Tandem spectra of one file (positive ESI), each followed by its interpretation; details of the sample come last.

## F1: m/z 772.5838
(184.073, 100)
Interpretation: Likely formula C43H82NO8P ([M+H]+, ion C43H83NO8P+). Class: Glycerophospholipids.
Peak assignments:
  184.073: C5H15NO4P+

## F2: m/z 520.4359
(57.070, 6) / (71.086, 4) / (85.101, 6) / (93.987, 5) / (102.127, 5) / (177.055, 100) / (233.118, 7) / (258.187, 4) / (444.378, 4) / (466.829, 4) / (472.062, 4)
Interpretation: Likely formula C32H54O4 ([M+NH4]+, ion C32H58NO4+).
Peak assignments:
  57.070: C4H9+
  85.101: C6H13+
  177.055: C10H9O3+
  233.118: C14H17O3+

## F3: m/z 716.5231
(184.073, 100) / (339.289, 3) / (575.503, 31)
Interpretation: The ion is C39H75NO8P+.
Peak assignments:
  184.073: C5H15NO4P+
  575.503: C37H67O4+ (C2H8NO4P lost)

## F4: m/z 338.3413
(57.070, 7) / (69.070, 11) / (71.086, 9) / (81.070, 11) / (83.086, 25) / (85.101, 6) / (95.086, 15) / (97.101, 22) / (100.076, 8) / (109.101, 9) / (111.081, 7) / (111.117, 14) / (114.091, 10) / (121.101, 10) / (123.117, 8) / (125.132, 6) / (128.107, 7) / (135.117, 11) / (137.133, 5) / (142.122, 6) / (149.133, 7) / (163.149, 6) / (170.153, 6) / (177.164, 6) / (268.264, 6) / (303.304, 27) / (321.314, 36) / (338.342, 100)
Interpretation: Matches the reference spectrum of FA 22:1 amide: C22H43NO, ion [M+H]+.
Peak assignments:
  57.070: C4H9+
  69.070: C5H9+
  71.086: C5H11+
  81.070: C6H9+
  83.086: C6H11+
  85.101: C6H13+
  95.086: C7H11+
  97.101: C7H13+
  100.076: C5H10NO+
  109.101: C8H13+
  111.081: C7H11O+
  111.117: C8H15+
  114.091: C6H12NO+
  121.101: C9H13+
  123.117: C9H15+
  125.132: C9H17+
  128.107: C7H14NO+
  135.117: C10H15+
  137.133: C10H17+
  142.122: C8H16NO+ (C14H28 lost)
  149.133: C11H17+ (C11H27NO lost)
  163.149: C12H19+ (C10H25NO lost)
  170.153: C10H20NO+ (C12H24 lost)
  177.164: C13H21+ (C9H23NO lost)
  303.304: C22H39+ (H2O + NH3 lost)
  321.314: C22H41O+ (NH3 lost)
  338.342: precursor

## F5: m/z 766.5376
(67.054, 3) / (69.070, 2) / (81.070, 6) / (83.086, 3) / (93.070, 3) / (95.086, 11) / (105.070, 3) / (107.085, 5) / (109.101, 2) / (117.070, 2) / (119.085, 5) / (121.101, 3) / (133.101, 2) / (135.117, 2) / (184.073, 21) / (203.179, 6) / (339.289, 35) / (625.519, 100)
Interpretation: The ion is C43H77NO8P+. Class: Glycerophospholipids.
Peak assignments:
  81.070: C6H9+
  95.086: C7H11+
  107.085: C8H11+
  119.085: C9H11+
  184.073: C5H15NO4P+
  203.179: C15H23+
  339.289: C21H39O3+
  625.519: C41H69O4+ (C2H8NO4P lost)

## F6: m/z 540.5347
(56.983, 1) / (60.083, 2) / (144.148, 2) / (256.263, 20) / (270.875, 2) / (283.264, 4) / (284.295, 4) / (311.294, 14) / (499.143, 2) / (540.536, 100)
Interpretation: The ion is C34H70NO3+.
Peak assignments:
  256.263: C16H34NO+
  283.264: C18H35O2+
  284.295: C18H38NO+
  311.294: C20H39O2+
  540.536: precursor

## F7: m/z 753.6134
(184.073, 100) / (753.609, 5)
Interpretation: No confident match or formula.

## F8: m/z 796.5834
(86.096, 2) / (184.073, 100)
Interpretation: Likely formula C45H82NO8P ([M+H]+, ion C45H83NO8P+). Class: Glycerophospholipids.
Peak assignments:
  184.073: C5H15NO4P+

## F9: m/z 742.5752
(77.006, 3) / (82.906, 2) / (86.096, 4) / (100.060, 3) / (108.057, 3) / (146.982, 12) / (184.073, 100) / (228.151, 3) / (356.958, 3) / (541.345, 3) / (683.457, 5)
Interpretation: Likely formula C42H80NO7P ([M+H]+, ion C42H81NO7P+). Class: Glycerophospholipids.
Peak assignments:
  184.073: C5H15NO4P+

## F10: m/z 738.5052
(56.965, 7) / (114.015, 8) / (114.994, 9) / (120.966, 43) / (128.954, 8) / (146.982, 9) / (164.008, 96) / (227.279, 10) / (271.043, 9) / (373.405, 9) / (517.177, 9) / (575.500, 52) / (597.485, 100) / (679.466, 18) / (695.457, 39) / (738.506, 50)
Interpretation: Likely formula C39H74NO8P ([M+Na]+, ion C39H74NNaO8P+). Class: Glycerophospholipids.
Peak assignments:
  146.982: C2H5NaO4P+
  164.008: C2H8NNaO4P+
  575.500: C35H68NaO4+ (C4H6NO4P lost)
  597.485: C37H66NaO4+ (C2H8NO4P lost)
  679.466: C37H69NaO7P+ (C2H5NO lost)
  738.506: precursor

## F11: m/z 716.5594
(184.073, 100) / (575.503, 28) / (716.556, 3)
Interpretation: [M+H]+ of PC O-32:2, C40H78NO7P (rule-based lipid annotation).
Peak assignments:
  184.073: C5H15NO4P+
  575.503: C37H67O4+ (C3H12NO3P lost)
  716.556: precursor

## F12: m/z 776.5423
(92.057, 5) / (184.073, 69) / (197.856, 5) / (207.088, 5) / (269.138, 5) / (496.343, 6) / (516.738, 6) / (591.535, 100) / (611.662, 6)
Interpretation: [M+H]+ of PS 35:1, C41H78NO10P (rule-based lipid annotation). Only the total of carbons and double bonds is known.
Peak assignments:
  269.138: C14H21O5+
  591.535: C38H71O4+ (C3H8NO6P lost)

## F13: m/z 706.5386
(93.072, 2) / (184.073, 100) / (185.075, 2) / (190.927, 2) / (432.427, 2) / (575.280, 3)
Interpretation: Level 3: PC 30:0 | C38H76NO8P | [M+H]+.
Peak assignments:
  184.073: C5H15NO4P+

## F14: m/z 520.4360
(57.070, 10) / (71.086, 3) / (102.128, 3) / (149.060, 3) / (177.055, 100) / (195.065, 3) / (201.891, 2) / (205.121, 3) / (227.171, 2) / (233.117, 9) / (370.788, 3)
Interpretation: Likely formula C32H54O4 ([M+NH4]+, ion C32H58NO4+).
Peak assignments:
  57.070: C4H9+
  177.055: C10H9O3+
  233.117: C14H17O3+

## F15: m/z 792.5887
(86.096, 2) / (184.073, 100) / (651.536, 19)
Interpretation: Level 3: PC O-38:6 | C46H82NO7P | [M+H]+.
Peak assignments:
  184.073: C5H15NO4P+
  651.536: C43H71O4+ (C3H12NO3P lost)

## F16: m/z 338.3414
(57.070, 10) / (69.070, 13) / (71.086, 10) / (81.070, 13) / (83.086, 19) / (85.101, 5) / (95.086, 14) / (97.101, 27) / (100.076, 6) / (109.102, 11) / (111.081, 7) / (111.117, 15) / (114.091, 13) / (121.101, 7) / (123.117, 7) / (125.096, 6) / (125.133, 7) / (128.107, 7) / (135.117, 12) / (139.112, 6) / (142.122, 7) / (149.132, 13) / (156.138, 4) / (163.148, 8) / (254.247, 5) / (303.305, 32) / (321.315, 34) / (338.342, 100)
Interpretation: [M+H]+ of FA 22:1 amide, C22H43NO; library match, given at the level the spectrum supports.
Peak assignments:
  57.070: C4H9+
  69.070: C5H9+
  71.086: C5H11+
  81.070: C6H9+
  83.086: C6H11+
  85.101: C6H13+
  95.086: C7H11+
  97.101: C7H13+
  100.076: C5H10NO+
  109.102: C8H13+
  111.081: C7H11O+
  111.117: C8H15+
  114.091: C6H12NO+
  121.101: C9H13+
  123.117: C9H15+
  125.096: C8H13O+
  125.133: C9H17+
  128.107: C7H14NO+
  135.117: C10H15+
  139.112: C9H15O+ (C13H29N lost)
  142.122: C8H16NO+ (C14H28 lost)
  149.132: C11H17+ (C11H27NO lost)
  156.138: C9H18NO+ (C13H26 lost)
  163.148: C12H19+ (C10H25NO lost)
  254.247: C16H32NO+ (C6H12 lost)
  303.305: C22H39+ (H2O + NH3 lost)
  321.315: C22H41O+ (NH3 lost)
  338.342: precursor

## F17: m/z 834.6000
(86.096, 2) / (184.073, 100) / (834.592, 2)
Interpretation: Level 3: PC 40:6 | C48H84NO8P | [M+H]+.
Peak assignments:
  184.073: C5H15NO4P+
  834.592: precursor

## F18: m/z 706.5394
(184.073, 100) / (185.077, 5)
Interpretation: [M+H]+ of PC 30:0, C38H76NO8P.
Peak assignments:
  184.073: C5H15NO4P+

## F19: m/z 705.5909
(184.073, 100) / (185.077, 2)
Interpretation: SM 34:0;O2, C39H81N2O6P, [M+H]+; sphingomyelin by its class-specific fragments.
Peak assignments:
  184.073: C5H15NO4P+

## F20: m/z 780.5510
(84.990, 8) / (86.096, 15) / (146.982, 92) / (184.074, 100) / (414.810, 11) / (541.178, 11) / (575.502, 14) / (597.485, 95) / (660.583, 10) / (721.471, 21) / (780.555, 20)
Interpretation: The ion is C42H80NNaO8P+.
Peak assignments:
  84.990: CH2NaO3+
  86.096: C5H12N+
  146.982: C2H5NaO4P+
  780.555: precursor

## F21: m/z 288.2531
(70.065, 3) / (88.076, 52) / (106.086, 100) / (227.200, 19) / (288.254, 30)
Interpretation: [M+H]+ of C16H33NO3: Lauryl diethanolamide, CCCCCCCCCCCC(=O)N(CCO)CCO, or an isomer much like it. Class: Fatty Acyls.
Candidates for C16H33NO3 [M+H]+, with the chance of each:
  Lauryl diethanolamide, CCCCCCCCCCCC(=O)N(CCO)CCO, p=16%
  something else, p=84%
Peak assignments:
  88.076: C4H10NO+
  106.086: C4H12NO2+ (C12H22O lost)
  227.200: C14H27O2+ (C2H7NO lost)
  288.254: precursor

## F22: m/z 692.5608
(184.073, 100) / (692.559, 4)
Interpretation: Likely formula C38H78NO7P ([M+H]+, ion C38H79NO7P+). Class: Glycerophospholipids.
Peak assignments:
  184.073: C5H15NO4P+
  692.559: precursor

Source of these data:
Species: Homo sapiens
Acquired on: Thermo Q Exactive Orbitrap
Material: prostate cancer cells
Extract: butanol-methanol 1:1
Strain: 22Rv1
Genotype: THEM6 knockout 1 (CRISPR)
Sample: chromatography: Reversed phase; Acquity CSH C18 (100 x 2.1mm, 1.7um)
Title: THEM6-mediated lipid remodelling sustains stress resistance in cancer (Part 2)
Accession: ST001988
